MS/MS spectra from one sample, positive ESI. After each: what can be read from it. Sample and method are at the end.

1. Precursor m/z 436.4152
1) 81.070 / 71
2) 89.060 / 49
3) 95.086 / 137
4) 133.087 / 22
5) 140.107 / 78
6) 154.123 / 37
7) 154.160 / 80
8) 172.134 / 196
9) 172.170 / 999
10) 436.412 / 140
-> Ion formula C28H54NO2+; adduct and structure open. tR 12.1 min.

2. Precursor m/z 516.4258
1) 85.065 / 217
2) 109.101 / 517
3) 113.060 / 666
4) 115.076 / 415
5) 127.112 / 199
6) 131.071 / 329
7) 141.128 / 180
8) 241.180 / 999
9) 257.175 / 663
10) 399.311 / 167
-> Fragments: 257.175 C14H25O4+, 241.180 C14H25O3+, 131.071 C6H11O3+, 115.076 C6H11O2+, 113.060 C6H9O2+, 109.101 C8H13+. Ion C29H58NO6+, likely [M+NH4]+ of C29H54O6; structure open. tR 12.1 min.

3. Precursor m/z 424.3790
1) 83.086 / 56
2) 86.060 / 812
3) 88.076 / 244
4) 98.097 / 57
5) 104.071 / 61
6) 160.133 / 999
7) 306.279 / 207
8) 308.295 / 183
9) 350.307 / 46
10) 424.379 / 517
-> Ion C26H50NO3+, likely [M+H]+ of C26H49NO3; structure open. tR 12.2 min.

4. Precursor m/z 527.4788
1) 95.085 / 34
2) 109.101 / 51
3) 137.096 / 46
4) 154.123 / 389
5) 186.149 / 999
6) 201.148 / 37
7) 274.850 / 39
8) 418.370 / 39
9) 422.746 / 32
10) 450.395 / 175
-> Fragment formulas: 450.395 C28H52NO3+, 186.149 C10H20NO2+, 154.123 C9H16NO+, 109.101 C8H13+. Best ion formula, uncertain: C31H63N2O4+. tR 12.2 min.

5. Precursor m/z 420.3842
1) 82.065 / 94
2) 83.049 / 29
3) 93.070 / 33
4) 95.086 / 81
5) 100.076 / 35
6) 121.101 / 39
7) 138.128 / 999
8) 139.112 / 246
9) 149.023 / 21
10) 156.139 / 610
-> Ion formula C27H50NO2+; adduct and structure open. tR 12.3 min.

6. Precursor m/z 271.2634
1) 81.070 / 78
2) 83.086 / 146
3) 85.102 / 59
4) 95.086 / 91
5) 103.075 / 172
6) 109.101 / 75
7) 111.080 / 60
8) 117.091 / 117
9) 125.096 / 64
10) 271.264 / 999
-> Ion C17H35O2+, likely [M+H]+ of C17H34O2; structure open. tR 12.4 min.

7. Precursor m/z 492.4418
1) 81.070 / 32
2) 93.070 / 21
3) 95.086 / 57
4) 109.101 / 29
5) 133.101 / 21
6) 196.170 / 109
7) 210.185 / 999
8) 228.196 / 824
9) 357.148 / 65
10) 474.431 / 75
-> Fragment formulas: 228.196 C13H26NO2+, 210.185 C13H24NO+. [M+H]+ of Cer 31:3;O2, C31H57NO3. tR 12.4 min.

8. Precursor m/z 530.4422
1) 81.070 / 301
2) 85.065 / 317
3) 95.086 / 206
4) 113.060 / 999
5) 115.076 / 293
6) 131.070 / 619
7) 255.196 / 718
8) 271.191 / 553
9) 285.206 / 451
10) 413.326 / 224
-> Ion formula C30H60NO6+; adduct and structure open. tR 12.4 min.

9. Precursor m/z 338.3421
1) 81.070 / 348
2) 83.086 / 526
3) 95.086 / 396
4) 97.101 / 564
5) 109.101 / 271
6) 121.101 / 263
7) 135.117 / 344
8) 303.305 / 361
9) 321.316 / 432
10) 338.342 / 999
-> Ion formula C22H44NO+; adduct and structure open. May be an in-source fragment. tR 12.5 min.

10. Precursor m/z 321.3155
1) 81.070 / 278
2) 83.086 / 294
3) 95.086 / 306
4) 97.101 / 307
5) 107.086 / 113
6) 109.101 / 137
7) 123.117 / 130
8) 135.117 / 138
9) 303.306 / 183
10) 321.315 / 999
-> Peaks explained: 97.101 C7H13+, 95.086 C7H11+, 83.086 C6H11+. Ion formula C22H41O+; adduct and structure open. May be an in-source fragment. Possibly an in-source product of scan 9. tR 12.5 min.

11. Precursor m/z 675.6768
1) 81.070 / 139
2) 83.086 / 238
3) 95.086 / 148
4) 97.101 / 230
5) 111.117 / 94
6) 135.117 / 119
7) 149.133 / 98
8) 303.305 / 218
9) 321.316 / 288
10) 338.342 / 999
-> Ion formula C44H87N2O2+; adduct and structure open. tR 12.5 min.

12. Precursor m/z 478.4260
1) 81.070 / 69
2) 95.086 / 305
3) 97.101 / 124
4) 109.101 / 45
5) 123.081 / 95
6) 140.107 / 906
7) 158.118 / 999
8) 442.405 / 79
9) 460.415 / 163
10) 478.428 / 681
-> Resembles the [M+H]+ spectrum of FA 22:1 amide of gamma-aminobutyric acid (m/z 424.3785); the precursor differs by +C4H6. That gives C30H55NO3 ([M+H]+). The link is tentative. tR 12.6 min.

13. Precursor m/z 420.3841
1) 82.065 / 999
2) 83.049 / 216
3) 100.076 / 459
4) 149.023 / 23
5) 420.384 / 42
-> Ion formula C27H50NO2+; adduct and structure open. tR 12.6 min.

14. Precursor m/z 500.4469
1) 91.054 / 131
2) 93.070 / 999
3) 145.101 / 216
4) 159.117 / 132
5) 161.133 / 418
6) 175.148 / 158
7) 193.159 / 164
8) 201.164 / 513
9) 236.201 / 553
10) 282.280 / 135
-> Fragment formulas: 236.201 C15H26NO+, 201.164 C15H21+, 161.133 C12H17+, 93.070 C7H9+. Ion formula C33H58NO2+; adduct and structure open. tR 12.8 min.

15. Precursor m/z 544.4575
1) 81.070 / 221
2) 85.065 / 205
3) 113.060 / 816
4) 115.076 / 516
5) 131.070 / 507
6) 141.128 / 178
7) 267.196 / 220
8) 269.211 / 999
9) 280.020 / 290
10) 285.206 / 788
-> Peaks explained: 285.206 C16H29O4+, 269.211 C16H29O3+, 115.076 C6H11O2+, 113.060 C6H9O2+. Ion C31H62NO6+, likely [M+NH4]+ of C31H58O6; structure open. tR 12.8 min.

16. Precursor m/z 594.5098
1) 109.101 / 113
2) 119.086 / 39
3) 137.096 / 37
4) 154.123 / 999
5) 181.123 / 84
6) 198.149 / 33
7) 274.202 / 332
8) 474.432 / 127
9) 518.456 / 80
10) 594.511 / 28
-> Best ion formula, uncertain: C36H68NO5+. tR 12.9 min.

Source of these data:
Source given for the study: environmental samples
Mass spectrometer: Q Exactive
Setting: coral reef
Material: reef water dissolved organic matter
Title: Moorea2021 Diel PearlJam Recharge
